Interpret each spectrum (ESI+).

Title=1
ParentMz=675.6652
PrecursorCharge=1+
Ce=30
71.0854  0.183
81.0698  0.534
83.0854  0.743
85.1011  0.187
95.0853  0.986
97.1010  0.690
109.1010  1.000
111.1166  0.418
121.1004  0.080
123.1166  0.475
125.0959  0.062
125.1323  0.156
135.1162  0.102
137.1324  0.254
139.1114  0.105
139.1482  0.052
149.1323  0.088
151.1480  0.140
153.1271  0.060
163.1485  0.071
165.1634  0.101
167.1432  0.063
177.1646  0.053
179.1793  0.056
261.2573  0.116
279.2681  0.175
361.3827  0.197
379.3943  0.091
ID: Ion formula probably C45H87O3+. This ion alone may not settle the call. Estimated probability 0.62. Retention time: 1226 s.
Fragment ions: 361.3827 = C26H49+; 279.2681 = C19H35O+; 261.2573 = C19H33+; 179.1793 = C13H23+; 167.1432 = C11H19O+; 165.1634 = C12H21+; 163.1485 = C12H19+; 153.1271 = C10H17O+; 151.1480 = C11H19+; 149.1323 = C11H17+; 139.1482 = C10H19+; 139.1114 = C9H15O+; 137.1324 = C10H17+; 135.1162 = C10H15+; 125.1323 = C9H17+; 125.0959 = C8H13O+; 123.1166 = C9H15+; 121.1004 = C9H13+; 111.1166 = C8H15+; 109.1010 = C8H13+; 97.1010 = C7H13+; 95.0853 = C7H11+; 85.1011 = C6H13+; 83.0854 = C6H11+; 81.0698 = C6H9+; 71.0854 = C5H11+

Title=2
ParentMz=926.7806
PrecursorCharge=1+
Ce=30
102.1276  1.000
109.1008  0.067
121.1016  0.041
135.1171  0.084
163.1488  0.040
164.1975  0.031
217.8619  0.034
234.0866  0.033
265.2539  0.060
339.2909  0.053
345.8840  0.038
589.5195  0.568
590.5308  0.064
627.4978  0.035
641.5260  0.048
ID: Composition C56H105NNaO7+; not identified further. This ion alone may not settle the call. Estimated probability 0.91. Retention time: 1221 s.
Fragment ions: 589.5195 = C38H69O4+; 135.1171 = C10H15+; 121.1016 = C9H13+; 109.1008 = C8H13+; 102.1276 = C6H16N+

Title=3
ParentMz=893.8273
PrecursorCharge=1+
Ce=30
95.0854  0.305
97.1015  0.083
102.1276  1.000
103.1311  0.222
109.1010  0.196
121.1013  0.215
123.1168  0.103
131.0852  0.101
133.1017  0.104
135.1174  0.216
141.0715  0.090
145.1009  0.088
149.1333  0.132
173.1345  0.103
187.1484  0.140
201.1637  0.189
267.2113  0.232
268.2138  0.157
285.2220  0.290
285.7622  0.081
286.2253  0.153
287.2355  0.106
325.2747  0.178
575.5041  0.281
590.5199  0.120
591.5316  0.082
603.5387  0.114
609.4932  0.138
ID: Composition C55H109N2O6+; not identified further. This ion alone may not settle the call. Estimated probability 0.97. Retention time: 1238 s.
Fragment ions: 201.1637 = C15H21+; 187.1484 = C14H19+; 145.1009 = C11H13+; 135.1174 = C10H15+; 133.1017 = C10H13+; 131.0852 = C10H11+; 123.1168 = C9H15+; 121.1013 = C9H13+; 109.1010 = C8H13+; 102.1276 = C6H16N+; 97.1015 = C7H13+; 95.0854 = C7H11+

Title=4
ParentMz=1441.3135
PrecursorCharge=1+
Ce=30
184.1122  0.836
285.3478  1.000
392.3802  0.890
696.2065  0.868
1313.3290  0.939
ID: No confident match or formula. Retention time: 1220 s.

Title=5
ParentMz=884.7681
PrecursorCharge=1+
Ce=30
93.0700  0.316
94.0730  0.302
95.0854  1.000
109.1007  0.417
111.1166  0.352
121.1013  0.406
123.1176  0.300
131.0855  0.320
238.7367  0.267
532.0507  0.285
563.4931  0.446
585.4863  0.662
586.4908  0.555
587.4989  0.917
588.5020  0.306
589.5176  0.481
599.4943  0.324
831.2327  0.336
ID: Ion formula probably C56H102NO6+. Retention time: 1221 s.
Fragment ions: 589.5176 = C38H69O4+; 585.4863 = C38H65O4+; 131.0855 = C10H11+; 123.1176 = C9H15+; 121.1013 = C9H13+; 111.1166 = C8H15+; 109.1007 = C8H13+; 95.0854 = C7H11+; 93.0700 = C7H9+

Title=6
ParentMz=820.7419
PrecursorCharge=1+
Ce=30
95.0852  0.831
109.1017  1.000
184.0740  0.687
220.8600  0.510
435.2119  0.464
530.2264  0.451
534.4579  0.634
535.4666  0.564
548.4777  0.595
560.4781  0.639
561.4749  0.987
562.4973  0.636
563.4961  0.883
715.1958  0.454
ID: No annotation. Retention time: 1220 s.

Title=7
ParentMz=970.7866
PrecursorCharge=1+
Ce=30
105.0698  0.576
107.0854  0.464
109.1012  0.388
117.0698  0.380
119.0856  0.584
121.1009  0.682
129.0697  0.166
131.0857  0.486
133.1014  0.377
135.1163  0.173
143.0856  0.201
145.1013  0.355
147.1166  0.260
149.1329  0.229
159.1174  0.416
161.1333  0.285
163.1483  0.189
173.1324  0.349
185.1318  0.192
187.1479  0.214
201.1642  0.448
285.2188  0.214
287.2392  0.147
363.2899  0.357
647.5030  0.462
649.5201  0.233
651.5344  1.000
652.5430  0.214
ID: Composition C63H104NO6+; not identified further. Class: Glycerolipids. Estimated probability 1.00. Retention time: 1217 s.
Fragment ions: 652.5430 = C46H70NO+; 651.5344 = C43H71O4+; 649.5201 = C46H67NO+•; 647.5030 = C43H67O4+; 363.2899 = C23H39O3+; 201.1642 = C15H21+; 187.1479 = C14H19+; 185.1318 = C14H17+; 173.1324 = C13H17+; 163.1483 = C12H19+; 159.1174 = C12H15+; 149.1329 = C11H17+; 147.1166 = C11H15+; 145.1013 = C11H13+; 143.0856 = C11H11+; 135.1163 = C10H15+; 133.1014 = C10H13+; 131.0857 = C10H11+; 129.0697 = C10H9+; 121.1009 = C9H13+; 119.0856 = C9H11+; 117.0698 = C9H9+; 109.1012 = C8H13+; 107.0854 = C8H11+; 105.0698 = C8H9+

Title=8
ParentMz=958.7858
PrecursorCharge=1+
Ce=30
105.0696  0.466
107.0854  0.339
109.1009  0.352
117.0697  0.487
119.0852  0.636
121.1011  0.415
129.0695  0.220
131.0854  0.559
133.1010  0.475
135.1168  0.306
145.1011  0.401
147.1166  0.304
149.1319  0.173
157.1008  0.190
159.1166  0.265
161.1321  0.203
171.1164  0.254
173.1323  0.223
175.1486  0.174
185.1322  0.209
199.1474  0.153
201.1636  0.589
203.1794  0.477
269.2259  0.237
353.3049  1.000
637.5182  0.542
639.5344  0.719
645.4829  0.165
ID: triacylglycerol; TG 59:10; C62H100O6; [M+NH4]+. Only the total of carbons and double bonds is known. Retention time: 1235 s.
Fragment ions: 639.5344 = C42H71O4+; 637.5182 = C42H69O4+; 353.3049 = C22H41O3+; 269.2259 = C20H29+; 203.1794 = C15H23+; 201.1636 = C15H21+; 199.1474 = C15H19+; 185.1322 = C14H17+; 175.1486 = C13H19+; 173.1323 = C13H17+; 171.1164 = C13H15+; 161.1321 = C12H17+; 159.1166 = C12H15+; 157.1008 = C12H13+; 149.1319 = C11H17+; 147.1166 = C11H15+; 145.1011 = C11H13+; 135.1168 = C10H15+; 133.1010 = C10H13+; 131.0854 = C10H11+; 129.0695 = C10H9+; 121.1011 = C9H13+; 119.0852 = C9H11+; 117.0697 = C9H9+; 109.1009 = C8H13+; 107.0854 = C8H11+; 105.0696 = C8H9+

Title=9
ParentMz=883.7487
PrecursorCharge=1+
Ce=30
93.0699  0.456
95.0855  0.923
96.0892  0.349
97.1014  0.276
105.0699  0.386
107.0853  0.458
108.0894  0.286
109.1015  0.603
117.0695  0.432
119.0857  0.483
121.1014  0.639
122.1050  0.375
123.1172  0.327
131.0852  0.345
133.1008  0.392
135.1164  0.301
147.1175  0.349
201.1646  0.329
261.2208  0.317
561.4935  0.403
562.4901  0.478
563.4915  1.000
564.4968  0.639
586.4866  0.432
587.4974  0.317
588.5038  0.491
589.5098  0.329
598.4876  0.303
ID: Composition C55H99N2O6+; not identified further. This ion alone may not settle the call. Estimated probability 0.92. Retention time: 1216 s.
Fragment ions: 587.4974 = C33H67N2O6+; 564.4968 = C35H66NO4+; 563.4915 = C38H63N2O+; 261.2208 = C18H29O+; 147.1175 = C11H15+; 135.1164 = C10H15+; 133.1008 = C10H13+; 131.0852 = C10H11+; 123.1172 = C9H15+; 121.1014 = C9H13+; 119.0857 = C9H11+; 117.0695 = C9H9+; 109.1015 = C8H13+; 107.0853 = C8H11+; 105.0699 = C8H9+; 97.1014 = C7H13+; 95.0855 = C7H11+; 93.0699 = C7H9+

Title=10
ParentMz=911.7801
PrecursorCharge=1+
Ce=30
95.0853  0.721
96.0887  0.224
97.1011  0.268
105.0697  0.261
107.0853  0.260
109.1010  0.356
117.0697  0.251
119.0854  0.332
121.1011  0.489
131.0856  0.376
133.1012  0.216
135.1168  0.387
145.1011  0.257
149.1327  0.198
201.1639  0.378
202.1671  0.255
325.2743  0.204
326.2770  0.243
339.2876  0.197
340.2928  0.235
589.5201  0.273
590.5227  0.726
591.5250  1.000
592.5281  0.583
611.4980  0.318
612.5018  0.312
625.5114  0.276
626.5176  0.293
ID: Composition C57H103N2O6+; not identified further. This ion alone may not settle the call. Estimated probability 0.98. Retention time: 1238 s.
Fragment ions: 611.4980 = C35H67N2O6+; 592.5281 = C37H70NO4+; 591.5250 = C40H67N2O+; 589.5201 = C41H67NO+•; 201.1639 = C15H21+; 149.1327 = C11H17+; 145.1011 = C11H13+; 135.1168 = C10H15+; 133.1012 = C10H13+; 131.0856 = C10H11+; 121.1011 = C9H13+; 119.0854 = C9H11+; 117.0697 = C9H9+; 109.1010 = C8H13+; 107.0853 = C8H11+; 105.0697 = C8H9+; 97.1011 = C7H13+; 95.0853 = C7H11+

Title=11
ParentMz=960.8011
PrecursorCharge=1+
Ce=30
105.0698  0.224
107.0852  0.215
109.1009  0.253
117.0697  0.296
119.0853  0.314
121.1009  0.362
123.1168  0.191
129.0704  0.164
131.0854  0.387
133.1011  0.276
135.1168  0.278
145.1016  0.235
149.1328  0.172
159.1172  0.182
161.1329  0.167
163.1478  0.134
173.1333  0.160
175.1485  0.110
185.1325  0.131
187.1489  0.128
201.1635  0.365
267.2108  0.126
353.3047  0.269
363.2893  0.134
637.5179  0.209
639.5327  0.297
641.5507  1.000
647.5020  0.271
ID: Lipid: TG 59:9 (C62H102O6, [M+NH4]+). Retention time: 1241 s.
Fragment ions: 647.5020 = C43H67O4+; 641.5507 = C42H73O4+; 639.5327 = C42H71O4+; 637.5179 = C42H69O4+; 363.2893 = C23H39O3+; 353.3047 = C22H41O3+; 267.2108 = C20H27+; 201.1635 = C15H21+; 185.1325 = C14H17+; 175.1485 = C13H19+; 163.1478 = C12H19+; 161.1329 = C12H17+; 159.1172 = C12H15+; 149.1328 = C11H17+; 145.1016 = C11H13+; 135.1168 = C10H15+; 133.1011 = C10H13+; 131.0854 = C10H11+; 129.0704 = C10H9+; 123.1168 = C9H15+; 121.1009 = C9H13+; 119.0853 = C9H11+; 117.0697 = C9H9+; 109.1009 = C8H13+; 107.0852 = C8H11+; 105.0698 = C8H9+

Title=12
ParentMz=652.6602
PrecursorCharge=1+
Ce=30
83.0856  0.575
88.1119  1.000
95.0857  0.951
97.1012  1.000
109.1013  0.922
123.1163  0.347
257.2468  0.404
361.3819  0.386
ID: Composition C42H86NO3+; not identified further. Estimated probability 0.96. Retention time: 1212 s.
Fragment ions: 257.2468 = C16H33O2+; 123.1163 = C9H15+; 109.1013 = C8H13+; 97.1012 = C7H13+; 95.0857 = C7H11+; 83.0856 = C6H11+

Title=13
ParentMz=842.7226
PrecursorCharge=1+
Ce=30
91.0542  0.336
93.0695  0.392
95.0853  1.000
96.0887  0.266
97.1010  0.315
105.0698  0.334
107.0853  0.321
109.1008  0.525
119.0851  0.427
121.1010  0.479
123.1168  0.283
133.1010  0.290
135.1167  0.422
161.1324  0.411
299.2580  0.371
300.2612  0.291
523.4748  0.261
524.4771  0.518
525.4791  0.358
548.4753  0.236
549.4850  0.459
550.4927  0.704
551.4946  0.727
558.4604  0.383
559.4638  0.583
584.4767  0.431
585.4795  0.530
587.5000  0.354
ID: Composition C53H96NO6+; not identified further. Estimated probability 0.97. Retention time: 1219 s.
Fragment ions: 523.4748 = C36H61NO+•; 299.2580 = C18H35O3+; 161.1324 = C12H17+; 135.1167 = C10H15+; 133.1010 = C10H13+; 123.1168 = C9H15+; 121.1010 = C9H13+; 119.0851 = C9H11+; 109.1008 = C8H13+; 107.0853 = C8H11+; 105.0698 = C8H9+; 97.1010 = C7H13+; 95.0853 = C7H11+; 93.0695 = C7H9+; 91.0542 = C7H7+

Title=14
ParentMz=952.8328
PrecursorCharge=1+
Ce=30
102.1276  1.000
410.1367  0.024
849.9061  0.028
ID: Composition C61H110NO6+; not identified further. Class: Glycerolipids. Estimated probability 0.94. Retention time: 1229 s.

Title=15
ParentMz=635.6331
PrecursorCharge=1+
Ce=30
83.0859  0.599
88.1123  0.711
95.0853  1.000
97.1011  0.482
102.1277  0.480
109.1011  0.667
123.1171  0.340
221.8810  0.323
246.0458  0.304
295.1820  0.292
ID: Composition C42H83O3+; not identified further. This ion alone may not settle the call. Estimated probability 0.93. Retention time: 1214 s.
Fragment ions: 123.1171 = C9H15+; 109.1011 = C8H13+; 97.1011 = C7H13+; 95.0853 = C7H11+; 83.0859 = C6H11+

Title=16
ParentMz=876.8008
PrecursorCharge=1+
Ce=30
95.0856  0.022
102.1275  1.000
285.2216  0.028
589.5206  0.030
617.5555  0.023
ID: Composition C55H106NO6+; not identified further. Estimated probability 0.96. Retention time: 1227 s.

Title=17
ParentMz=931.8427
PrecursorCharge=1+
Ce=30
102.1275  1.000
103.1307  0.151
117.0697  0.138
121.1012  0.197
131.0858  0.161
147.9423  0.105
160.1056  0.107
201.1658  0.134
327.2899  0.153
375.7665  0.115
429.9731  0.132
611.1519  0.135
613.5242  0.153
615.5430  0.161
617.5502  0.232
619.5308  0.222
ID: Composition C58H111N2O6+; not identified further. This ion alone may not settle the call. Estimated probability 0.93. Retention time: 1234 s.
Fragment ions: 617.5502 = C40H73O4+; 131.0858 = C10H11+; 121.1012 = C9H13+; 117.0697 = C9H9+; 102.1275 = C6H16N+

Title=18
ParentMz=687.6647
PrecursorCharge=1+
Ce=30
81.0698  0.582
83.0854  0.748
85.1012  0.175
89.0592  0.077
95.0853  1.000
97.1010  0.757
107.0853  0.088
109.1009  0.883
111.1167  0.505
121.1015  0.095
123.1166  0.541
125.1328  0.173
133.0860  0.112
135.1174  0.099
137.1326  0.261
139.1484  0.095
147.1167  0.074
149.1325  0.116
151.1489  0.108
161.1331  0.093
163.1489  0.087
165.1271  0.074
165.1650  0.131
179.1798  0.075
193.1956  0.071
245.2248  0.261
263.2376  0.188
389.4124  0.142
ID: Ion C46H87O3+, likely [M+H]+ of C46H86O3; structure open. Estimated probability 0.75. Retention time: 1214 s.
Fragment ions: 193.1956 = C14H25+; 179.1798 = C13H23+; 165.1271 = C11H17O+; 163.1489 = C12H19+; 161.1331 = C12H17+; 149.1325 = C11H17+; 147.1167 = C11H15+; 139.1484 = C10H19+; 137.1326 = C10H17+; 135.1174 = C10H15+; 125.1328 = C9H17+; 123.1166 = C9H15+; 121.1015 = C9H13+; 111.1167 = C8H15+; 109.1009 = C8H13+; 107.0853 = C8H11+; 97.1010 = C7H13+; 95.0853 = C7H11+; 85.1012 = C6H13+; 83.0854 = C6H11+; 81.0698 = C6H9+

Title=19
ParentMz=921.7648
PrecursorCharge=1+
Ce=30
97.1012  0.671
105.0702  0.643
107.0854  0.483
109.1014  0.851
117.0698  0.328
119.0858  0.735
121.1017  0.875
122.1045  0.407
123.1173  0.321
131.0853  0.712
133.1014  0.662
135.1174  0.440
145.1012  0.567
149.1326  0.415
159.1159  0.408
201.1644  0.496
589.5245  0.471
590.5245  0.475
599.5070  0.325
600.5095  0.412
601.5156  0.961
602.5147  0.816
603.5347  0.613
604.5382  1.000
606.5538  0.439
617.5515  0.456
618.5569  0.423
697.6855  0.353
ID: Composition C58H101N2O6+; not identified further. This ion alone may not settle the call. Estimated probability 0.94. Retention time: 1216 s.
Fragment ions: 697.6855 = C48H89O2+; 618.5569 = C40H74O4+•; 617.5515 = C43H71NO+•; 603.5347 = C39H71O4+; 602.5147 = C38H68NO4+; 601.5156 = C34H69N2O6+; 600.5095 = C39H68O4+•; 590.5245 = C38H70O4+•; 201.1644 = C15H21+; 159.1159 = C12H15+; 149.1326 = C11H17+; 145.1012 = C11H13+; 135.1174 = C10H15+; 133.1014 = C10H13+; 131.0853 = C10H11+; 123.1173 = C9H15+; 121.1017 = C9H13+; 119.0858 = C9H11+; 117.0698 = C9H9+; 109.1014 = C8H13+; 107.0854 = C8H11+; 105.0702 = C8H9+; 97.1012 = C7H13+

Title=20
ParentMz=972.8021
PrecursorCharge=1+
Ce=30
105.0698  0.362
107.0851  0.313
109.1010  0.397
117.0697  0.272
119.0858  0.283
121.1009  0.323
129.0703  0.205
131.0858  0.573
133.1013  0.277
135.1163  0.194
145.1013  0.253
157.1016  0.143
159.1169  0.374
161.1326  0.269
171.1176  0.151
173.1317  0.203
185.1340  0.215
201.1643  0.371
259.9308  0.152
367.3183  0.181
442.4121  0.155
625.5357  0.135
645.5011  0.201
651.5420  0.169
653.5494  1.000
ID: Ion C63H106NO6+, likely [M+NH4]+ of C63H102O6; structure open. Class: Glycerolipids. Estimated probability 0.94. Retention time: 1235 s.
Fragment ions: 653.5494 = C43H73O4+; 651.5420 = C39H73NO6+•; 201.1643 = C15H21+; 173.1317 = C13H17+; 161.1326 = C12H17+; 159.1169 = C12H15+; 157.1016 = C12H13+; 145.1013 = C11H13+; 135.1163 = C10H15+; 133.1013 = C10H13+; 131.0858 = C10H11+; 129.0703 = C10H9+; 121.1009 = C9H13+; 119.0858 = C9H11+; 117.0697 = C9H9+; 109.1010 = C8H13+; 107.0851 = C8H11+; 105.0698 = C8H9+

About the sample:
Source: Caenorhabditis elegans
MS platform: Thermo Orbitrap ID-X Tribrid
Study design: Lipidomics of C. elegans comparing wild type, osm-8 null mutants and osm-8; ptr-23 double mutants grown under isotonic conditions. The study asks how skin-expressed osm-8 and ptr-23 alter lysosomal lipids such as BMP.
Sample metadata: method: positive mode lipidomics, C18; medium: NGM plates with OP50, 51 mM NaCl; genotype: wild type; time: day 1 adult; material: whole worms (day 1 adults)
Project: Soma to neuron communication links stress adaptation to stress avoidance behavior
